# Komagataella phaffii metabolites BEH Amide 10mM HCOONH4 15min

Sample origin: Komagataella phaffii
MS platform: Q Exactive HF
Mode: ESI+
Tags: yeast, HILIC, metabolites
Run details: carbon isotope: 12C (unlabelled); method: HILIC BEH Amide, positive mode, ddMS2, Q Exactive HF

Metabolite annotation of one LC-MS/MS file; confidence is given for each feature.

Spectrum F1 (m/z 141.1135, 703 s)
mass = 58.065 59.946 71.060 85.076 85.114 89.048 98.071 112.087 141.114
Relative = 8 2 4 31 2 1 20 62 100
ion = [C3H8N+ (C3H5N3 lost)] - [C3H7N2+ (C3H6N2 lost)] [C4H9N2+ (C2H4N2 lost)] - - [C4H8N3+ (C2H5N lost)] [C5H10N3+ (CH3N lost)] [C6H13N4+ precursor]
-> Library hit: Methenamine; C6H12N4; [M+H]+; C1N2CN3CN1CN(C2)C3.

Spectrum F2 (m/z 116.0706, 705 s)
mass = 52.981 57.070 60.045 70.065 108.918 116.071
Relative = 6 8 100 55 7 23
ion = - [C4H9+ (CHNO2 lost)] [C2H6NO+ (C3H4O lost)] [C4H8N+ (CH2O2 lost)] - [C5H10NO2+ precursor]
-> Likely formula C5H9NO2 ([M+H]+, ion C5H10NO2+). Confidence 0.93.
Possible structures for C5H9NO2 [M+H]+ (probability): 2-(azetidin-1-yl)acetic acid, O=C(O)CN1CCC1 (11%) | Proline, O=C(O)C1CCCN1 (4%) | 4-amino-5-hydroxypent-1-en-3-one, C=CC(=O)C(N)CO (3%) | none of these (82%)

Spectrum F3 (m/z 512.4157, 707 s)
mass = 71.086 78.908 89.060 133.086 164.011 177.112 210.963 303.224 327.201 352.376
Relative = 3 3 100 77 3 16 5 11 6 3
ion = - - [C4H9O2+] [C6H13O3+] - [C8H17O4+] - - [C14H31O8+] -
-> Likely formula C26H54O8 ([M+NH4]+, ion C26H58NO8+). Confidence 0.95.
Possible structures for C26H54O8 [M+NH4]+ (probability): Dodecylheptaglycol, CCCCCCCCCCCCOCCOCCOCCOCCOCCOCCOCCO (30%) | CCCCCCCCCCC(C)OCCOCCOCCOCCOCCOCCOCCO (in silico) (5%) | none of these (65%)

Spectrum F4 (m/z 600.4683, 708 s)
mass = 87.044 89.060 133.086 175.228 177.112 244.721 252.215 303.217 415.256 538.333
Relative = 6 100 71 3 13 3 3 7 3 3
ion = [C4H7O2+] [C4H9O2+] [C6H13O3+] - [C8H17O4+] - - [C16H31O5+] - -
-> [M+NH4]+ of C30H62O10: Polidocanol, CCCCCCCCCCCCOCCOCCOCCOCCOCCOCCOCCOCCOCCO, or an isomer much like it. Class: Organooxygen compounds. Confidence 0.97.
Possible structures for C30H62O10 [M+NH4]+ (probability): Polidocanol, CCCCCCCCCCCCOCCOCCOCCOCCOCCOCCOCCOCCOCCO (43%) | none of these (57%)

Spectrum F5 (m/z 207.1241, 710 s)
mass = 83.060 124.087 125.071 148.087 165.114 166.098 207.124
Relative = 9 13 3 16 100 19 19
ion = [C4H7N2+] [C6H10N3+ (C4H5NO lost)] - [C8H10N3+ (C2H5NO lost)] [C8H13N4+ (C2H2O lost)] [C8H12N3O+ (C2H3N lost)] [C10H15N4O+ precursor]
-> Likely formula C10H14N4O ([M+H]+, ion C10H15N4O+). Confidence 0.81.

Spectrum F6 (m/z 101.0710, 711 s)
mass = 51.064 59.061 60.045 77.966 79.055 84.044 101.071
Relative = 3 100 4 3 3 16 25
ion = - [C2H7N2+ (C2H2O lost)] - - - [C4H6NO+ (NH3 lost)] [C4H9N2O+ precursor]
-> Likely formula C4H8N2O ([M+H]+, ion C4H9N2O+). Confidence 0.80.
Possible structures for C4H8N2O [M+H]+ (probability): N-(1-aminoethylidene)acetamide, CC(=O)N=C(C)N (13%) | N-(methyliminomethyl)acetamide, CN=CNC(C)=O (5%) | none of these (82%)

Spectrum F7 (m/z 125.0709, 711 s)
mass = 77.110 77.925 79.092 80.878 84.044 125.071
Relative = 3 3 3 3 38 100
ion = - - - - [C4H6NO+ (C2H3N lost)] [C6H9N2O+ precursor]
-> Ion formula C6H9N2O+; adduct and structure open. Confidence 0.99.

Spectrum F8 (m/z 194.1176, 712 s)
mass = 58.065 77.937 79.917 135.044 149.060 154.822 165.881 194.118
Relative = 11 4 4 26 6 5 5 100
ion = [C3H8N+] - - [C8H7O2+ (C3H9N lost)] [C9H9O2+ (C2H7N lost)] - - [C11H16NO2+ precursor]
-> Likely formula C11H15NO2 ([M+H]+, ion C11H16NO2+). Confidence 0.96.
Possible structures for C11H15NO2 [M+H]+ (probability): 1,3-Benzodioxolylbutanamine, CCC(N)Cc1ccc2c(c1)OCO2 (14%) | CC(N)C(C)c1ccc2cc1OCO2 (4%) | none of these (82%)

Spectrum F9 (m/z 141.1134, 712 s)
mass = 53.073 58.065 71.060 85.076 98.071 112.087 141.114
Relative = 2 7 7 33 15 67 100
ion = - [C3H8N+ (C3H5N3 lost)] [C3H7N2+ (C3H6N2 lost)] [C4H9N2+ (C2H4N2 lost)] [C4H8N3+ (C2H5N lost)] [C5H10N3+ (CH3N lost)] [C6H13N4+ precursor]
-> Level 2: Methenamine | C6H12N4 | [M+H]+ | N12CN3CN(C1)CN(C3)C2 Stereochemistry is not determined.

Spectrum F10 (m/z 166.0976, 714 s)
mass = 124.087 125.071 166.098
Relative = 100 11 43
ion = [C6H10N3+ (C2H2O lost)] [C6H9N2O+ (C2H3N lost)] [C8H12N3O+ precursor]
-> Likely formula C8H11N3O ([M+H]+, ion C8H12N3O+). Confidence 1.00.
Possible structures for C8H11N3O [M+H]+ (probability): N-(4,6-dimethylpyrimidin-2-yl)acetamide, CC(=O)Nc1nc(C)cc(C)n1 (5%) | N-(2,5-dimethylpyrimidin-4-yl)acetamide, CC(=O)Nc1nc(C)ncc1C (in silico) (5%) | none of these (90%)

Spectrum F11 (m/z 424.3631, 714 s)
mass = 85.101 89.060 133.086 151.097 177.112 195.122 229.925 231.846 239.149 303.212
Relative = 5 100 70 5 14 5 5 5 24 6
ion = [C6H13+] - - [C6H15O4+] - [C8H19O5+] - - [C10H23O6+] -
-> [M+NH4]+ of C22H46O6: Laureth-5, CCCCCCCCCCCCOCCOCCOCCOCCOCCO, or an isomer much like it. Class: Organooxygen compounds. Confidence 0.91.
Possible structures for C22H46O6 [M+NH4]+ (probability): Laureth-5, CCCCCCCCCCCCOCCOCCOCCOCCOCCO (39%) | none of these (61%)

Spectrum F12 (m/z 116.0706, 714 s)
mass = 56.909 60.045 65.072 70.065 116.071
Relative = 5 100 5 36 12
ion = - [C2H6NO+ (C3H4O lost)] - [C4H8N+ (CH2O2 lost)] [C5H10NO2+ precursor]
-> Likely formula C5H9NO2 ([M+H]+, ion C5H10NO2+). Confidence 0.94.
Possible structures for C5H9NO2 [M+H]+ (probability): 2-(azetidin-1-yl)acetic acid, O=C(O)CN1CCC1 (7%) | 4-hydroxy-2-methylpyrrolidin-3-one, CC1NCC(O)C1=O (5%) | Proline, O=C(O)C1CCCN1 (4%) | none of these (84%)

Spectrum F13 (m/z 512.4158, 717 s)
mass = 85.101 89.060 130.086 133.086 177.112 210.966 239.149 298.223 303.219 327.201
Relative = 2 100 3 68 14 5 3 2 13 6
ion = - [C4H9O2+] - [C6H13O3+] [C8H17O4+] - - - - [C14H31O8+]
-> Likely formula C26H54O8 ([M+NH4]+, ion C26H58NO8+). Class: Organooxygen compounds. Confidence 0.94.
Possible structures for C26H54O8 [M+NH4]+ (probability): Dodecylheptaglycol, CCCCCCCCCCCCOCCOCCOCCOCCOCCOCCOCCO (30%) | none of these (70%)

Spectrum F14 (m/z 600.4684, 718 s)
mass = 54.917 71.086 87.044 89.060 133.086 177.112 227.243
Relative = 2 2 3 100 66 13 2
ion = - - - [C4H9O2+] [C6H13O3+] [C8H17O4+] -
-> [M+NH4]+ of C30H62O10: Polidocanol, CCCCCCCCCCCCOCCOCCOCCOCCOCCOCCOCCOCCOCCO, or an isomer much like it. Class: Organooxygen compounds. Confidence 0.98.
Possible structures for C30H62O10 [M+NH4]+ (probability): Polidocanol, CCCCCCCCCCCCOCCOCCOCCOCCOCCOCCOCCOCCOCCO (44%) | none of these (56%)

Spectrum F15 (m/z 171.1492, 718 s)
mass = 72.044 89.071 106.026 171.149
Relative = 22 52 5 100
ion = [C3H6NO+ (C6H13N lost)] [C3H9N2O+ (C6H10 lost)] - [C9H19N2O+ precursor]
-> Likely formula C9H18N2O ([M+H]+, ion C9H19N2O+). Confidence 0.92.
Possible structures for C9H18N2O [M+H]+ (probability): 3-Cyclohexyl-1,1-dimethylurea, CN(C)C(=O)NC1CCCCC1 (14%) | 3-butyl-2,3,6,7-tetrahydro-1,4-oxazepin-5-amine, CCCCC1COCCC(N)=N1 (3%) | none of these (83%)

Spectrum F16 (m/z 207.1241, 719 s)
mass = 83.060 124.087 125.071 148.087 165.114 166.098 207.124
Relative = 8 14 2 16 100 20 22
ion = [C4H7N2+] [C6H10N3+ (C4H5NO lost)] - [C8H10N3+ (C2H5NO lost)] [C8H13N4+ (C2H2O lost)] [C8H12N3O+ (C2H3N lost)] [C10H15N4O+ precursor]
-> Likely formula C10H14N4O ([M+H]+, ion C10H15N4O+). Confidence 0.81.

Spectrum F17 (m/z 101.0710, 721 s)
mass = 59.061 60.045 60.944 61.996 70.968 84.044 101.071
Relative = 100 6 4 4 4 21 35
ion = [C2H7N2+ (C2H2O lost)] [C2H6NO+ (C2H3N lost)] - - - [C4H6NO+ (NH3 lost)] [C4H9N2O+ precursor]
-> Likely formula C4H8N2O ([M+H]+, ion C4H9N2O+). Confidence 0.79.
Possible structures for C4H8N2O [M+H]+ (probability): N-(1-aminoethylidene)acetamide, CC(=O)N=C(C)N (13%) | N-(methyliminomethyl)acetamide, CN=CNC(C)=O (5%) | none of these (82%)

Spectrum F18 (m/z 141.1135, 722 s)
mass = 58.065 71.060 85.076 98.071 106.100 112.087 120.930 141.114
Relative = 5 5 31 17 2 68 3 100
ion = [C3H8N+ (C3H5N3 lost)] [C3H7N2+ (C3H6N2 lost)] [C4H9N2+ (C2H4N2 lost)] [C4H8N3+ (C2H5N lost)] - [C5H10N3+ (CH3N lost)] - [C6H13N4+ precursor]
-> Neutral formula C6H12N4 ([M+H]+); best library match Methenamine, SMILES C1N2CN3CN1CN(C2)C3.

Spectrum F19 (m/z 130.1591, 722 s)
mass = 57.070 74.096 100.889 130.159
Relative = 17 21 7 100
ion = [C4H9+ (C4H11N lost)] [C4H12N+ (C4H8 lost)] - [C8H20N+ precursor]
-> Ion formula C8H20N+; adduct and structure open. Confidence 1.00.

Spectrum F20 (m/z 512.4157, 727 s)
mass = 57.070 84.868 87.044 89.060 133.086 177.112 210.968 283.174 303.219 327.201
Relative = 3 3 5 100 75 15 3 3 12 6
ion = - - [C4H7O2+] [C4H9O2+] [C6H13O3+] [C8H17O4+] - - - [C14H31O8+]
-> Likely formula C26H54O8 ([M+NH4]+, ion C26H58NO8+). Confidence 0.95.
Possible structures for C26H54O8 [M+NH4]+ (probability): Dodecylheptaglycol, CCCCCCCCCCCCOCCOCCOCCOCCOCCOCCOCCO (30%) | CCCCCCCCCCC(C)OCCOCCOCCOCCOCCOCCOCCO (in silico) (5%) | none of these (65%)

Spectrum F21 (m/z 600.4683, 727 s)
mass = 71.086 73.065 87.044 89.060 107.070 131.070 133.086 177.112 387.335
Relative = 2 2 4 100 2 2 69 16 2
ion = - - [C4H7O2+] [C4H9O2+] - - [C6H13O3+] [C8H17O4+] -
-> [M+NH4]+ of C30H62O10: Polidocanol, CCCCCCCCCCCCOCCOCCOCCOCCOCCOCCOCCOCCOCCO, or an isomer much like it. Confidence 0.92.
Possible structures for C30H62O10 [M+NH4]+ (probability): Polidocanol, CCCCCCCCCCCCOCCOCCOCCOCCOCCOCCOCCOCCOCCO (42%) | none of these (58%)

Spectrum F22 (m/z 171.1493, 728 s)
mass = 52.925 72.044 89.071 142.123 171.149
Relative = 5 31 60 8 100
ion = - [C3H6NO+ (C6H13N lost)] [C3H9N2O+ (C6H10 lost)] [C8H16NO+ (CH3N lost)] [C9H19N2O+ precursor]
-> Likely formula C9H18N2O ([M+H]+, ion C9H19N2O+). Confidence 0.94.
Possible structures for C9H18N2O [M+H]+ (probability): 3-Cyclohexyl-1,1-dimethylurea, CN(C)C(=O)NC1CCCCC1 (30%) | none of these (70%)

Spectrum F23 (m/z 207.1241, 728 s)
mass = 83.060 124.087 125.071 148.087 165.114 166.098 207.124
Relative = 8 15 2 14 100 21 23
ion = [C4H7N2+] [C6H10N3+ (C4H5NO lost)] - [C8H10N3+ (C2H5NO lost)] [C8H13N4+ (C2H2O lost)] [C8H12N3O+ (C2H3N lost)] [C10H15N4O+ precursor]
-> Likely formula C10H14N4O ([M+H]+, ion C10H15N4O+). Confidence 0.81.

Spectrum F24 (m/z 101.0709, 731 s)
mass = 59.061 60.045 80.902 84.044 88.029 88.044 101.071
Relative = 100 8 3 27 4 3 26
ion = [C2H7N2+ (C2H2O lost)] [C2H6NO+ (C2H3N lost)] - [C4H6NO+ (NH3 lost)] - - [C4H9N2O+ precursor]
-> Likely formula C4H8N2O ([M+H]+, ion C4H9N2O+). Confidence 0.91.

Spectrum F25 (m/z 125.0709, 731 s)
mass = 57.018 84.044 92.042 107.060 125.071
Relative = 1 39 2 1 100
ion = - [C4H6NO+ (C2H3N lost)] - - [C6H9N2O+ precursor]
-> Ion formula C6H9N2O+; adduct and structure open. Confidence 0.99.

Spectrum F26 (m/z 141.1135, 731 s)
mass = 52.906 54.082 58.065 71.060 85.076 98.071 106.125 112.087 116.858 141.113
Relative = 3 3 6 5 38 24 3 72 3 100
ion = - - [C3H8N+ (C3H5N3 lost)] [C3H7N2+ (C3H6N2 lost)] [C4H9N2+ (C2H4N2 lost)] [C4H8N3+ (C2H5N lost)] - [C5H10N3+ (CH3N lost)] - [C6H13N4+ precursor]
-> Neutral formula C6H12N4 ([M+H]+); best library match Methenamine, SMILES C1N2CN3CN1CN(C2)C3. Regioisomers cannot be ruled out by MS2.

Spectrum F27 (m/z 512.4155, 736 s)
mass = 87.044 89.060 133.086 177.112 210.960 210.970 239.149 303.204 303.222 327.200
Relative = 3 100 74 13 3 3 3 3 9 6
ion = - [C4H9O2+] [C6H13O3+] [C8H17O4+] - - - - - -
-> Likely formula C26H54O8 ([M+NH4]+, ion C26H58NO8+). Confidence 0.94.
Possible structures for C26H54O8 [M+NH4]+ (probability): Dodecylheptaglycol, CCCCCCCCCCCCOCCOCCOCCOCCOCCOCCOCCO (30%) | CCCCCCCCCCC(C)OCCOCCOCCOCCOCCOCCOCCO (in silico) (5%) | none of these (65%)

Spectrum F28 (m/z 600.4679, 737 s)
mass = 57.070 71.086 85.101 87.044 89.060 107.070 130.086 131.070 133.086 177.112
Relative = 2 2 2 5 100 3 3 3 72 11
ion = - - - [C4H7O2+] [C4H9O2+] - - - [C6H13O3+] [C8H17O4+]
-> [M+NH4]+ of C30H62O10: Polidocanol, CCCCCCCCCCCCOCCOCCOCCOCCOCCOCCOCCOCCOCCO, or an isomer much like it. Class: Organooxygen compounds. Confidence 0.93.
Possible structures for C30H62O10 [M+NH4]+ (probability): Polidocanol, CCCCCCCCCCCCOCCOCCOCCOCCOCCOCCOCCOCCOCCO (43%) | none of these (57%)

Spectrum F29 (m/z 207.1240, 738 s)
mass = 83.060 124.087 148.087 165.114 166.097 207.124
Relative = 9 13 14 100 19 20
ion = [C4H7N2+] [C6H10N3+ (C4H5NO lost)] [C8H10N3+ (C2H5NO lost)] [C8H13N4+ (C2H2O lost)] [C8H12N3O+ (C2H3N lost)] [C10H15N4O+ precursor]
-> Likely formula C10H14N4O ([M+H]+, ion C10H15N4O+). Confidence 0.81.

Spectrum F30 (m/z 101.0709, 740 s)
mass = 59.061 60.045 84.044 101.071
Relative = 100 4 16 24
ion = [C2H7N2+ (C2H2O lost)] [C2H6NO+ (C2H3N lost)] [C4H6NO+ (NH3 lost)] [C4H9N2O+ precursor]
-> Likely formula C4H8N2O ([M+H]+, ion C4H9N2O+). Confidence 0.91.

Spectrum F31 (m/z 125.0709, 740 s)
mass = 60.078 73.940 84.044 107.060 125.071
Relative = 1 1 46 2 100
ion = - - [C4H6NO+ (C2H3N lost)] - [C6H9N2O+ precursor]
-> Ion formula C6H9N2O+; adduct and structure open. Confidence 0.99.

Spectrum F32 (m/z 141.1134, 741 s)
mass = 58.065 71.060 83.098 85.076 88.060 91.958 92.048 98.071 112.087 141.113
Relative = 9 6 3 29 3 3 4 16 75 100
ion = [C3H8N+ (C3H5N3 lost)] [C3H7N2+ (C3H6N2 lost)] - [C4H9N2+ (C2H4N2 lost)] - - - [C4H8N3+ (C2H5N lost)] [C5H10N3+ (CH3N lost)] [C6H13N4+ precursor]
-> [M+H]+, C6H12N4, C1N2CN3CN1CN(C2)C3, Methenamine [level 2]

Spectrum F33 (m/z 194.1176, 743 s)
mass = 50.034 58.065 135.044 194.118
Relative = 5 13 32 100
ion = - [C3H8N+] [C8H7O2+ (C3H9N lost)] [C11H16NO2+ precursor]
-> Likely formula C11H15NO2 ([M+H]+, ion C11H16NO2+). Confidence 0.94.
Possible structures for C11H15NO2 [M+H]+ (probability): 1,3-Benzodioxolylbutanamine, CCC(N)Cc1ccc2c(c1)OCO2 (27%) | 3-[[ethyl(methyl)amino]methyl]benzoic acid, CCN(C)Cc1cccc(C(=O)O)c1 (4%) | none of these (69%)

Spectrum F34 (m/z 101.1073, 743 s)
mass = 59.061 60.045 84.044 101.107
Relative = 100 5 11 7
ion = [C2H7N2+ (C3H6 lost)] - - [C5H13N2+ precursor]
-> Likely formula C5H12N2 ([M+H]+, ion C5H13N2+). Confidence 0.91.

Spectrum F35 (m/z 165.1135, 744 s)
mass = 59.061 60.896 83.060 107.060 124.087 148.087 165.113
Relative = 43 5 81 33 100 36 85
ion = [C2H7N2+] - [C4H7N2+ (C4H6N2 lost)] [C6H7N2+ (C2H6N2 lost)] [C6H10N3+ (C2H3N lost)] [C8H10N3+ (NH3 lost)] [C8H13N4+ precursor]
-> Ion formula C8H13N4+; adduct and structure open. Confidence 1.00.

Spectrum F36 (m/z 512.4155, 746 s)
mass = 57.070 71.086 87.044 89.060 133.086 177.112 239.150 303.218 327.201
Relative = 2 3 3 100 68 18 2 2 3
ion = - - - [C4H9O2+] [C6H13O3+] [C8H17O4+] - - -
-> Likely formula C26H54O8 ([M+NH4]+, ion C26H58NO8+). Confidence 0.93.
Possible structures for C26H54O8 [M+NH4]+ (probability): Dodecylheptaglycol, CCCCCCCCCCCCOCCOCCOCCOCCOCCOCCOCCO (16%) | CCCCCCCCCCC(C)OCCOCCOCCOCCOCCOCCOCCO (in silico) (4%) | none of these (80%)

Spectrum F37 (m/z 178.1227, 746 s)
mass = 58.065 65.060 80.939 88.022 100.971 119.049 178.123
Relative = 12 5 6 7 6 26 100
ion = [C3H8N+] - - - - [C8H7O+ (C3H9N lost)] [C11H16NO+ precursor]
-> Ion formula C11H16NO+; adduct and structure open. Confidence 1.00.
Possible structures for C11H16NO [M]+ (probability): trimethyl(phenacyl)azanium, C[N+](C)(C)CC(=O)c1ccccc1 (25%) | (2-formylphenyl)methyl-trimethylazanium, C[N+](C)(C)Cc1ccccc1C=O (11%) | trimethyl-(4-methylbenzoyl)azanium, Cc1ccc(C(=O)[N+](C)(C)C)cc1 (5%) | none of these (59%)

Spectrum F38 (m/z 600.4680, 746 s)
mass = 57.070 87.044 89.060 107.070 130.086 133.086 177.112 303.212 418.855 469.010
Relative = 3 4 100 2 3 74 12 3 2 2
ion = - [C4H7O2+] [C4H9O2+] - - [C6H13O3+] [C8H17O4+] - - -
-> [M+NH4]+ of C30H62O10: Polidocanol, CCCCCCCCCCCCOCCOCCOCCOCCOCCOCCOCCOCCOCCO, or an isomer much like it. Confidence 0.92.
Possible structures for C30H62O10 [M+NH4]+ (probability): Polidocanol, CCCCCCCCCCCCOCCOCCOCCOCCOCCOCCOCCOCCOCCO (42%) | none of these (58%)
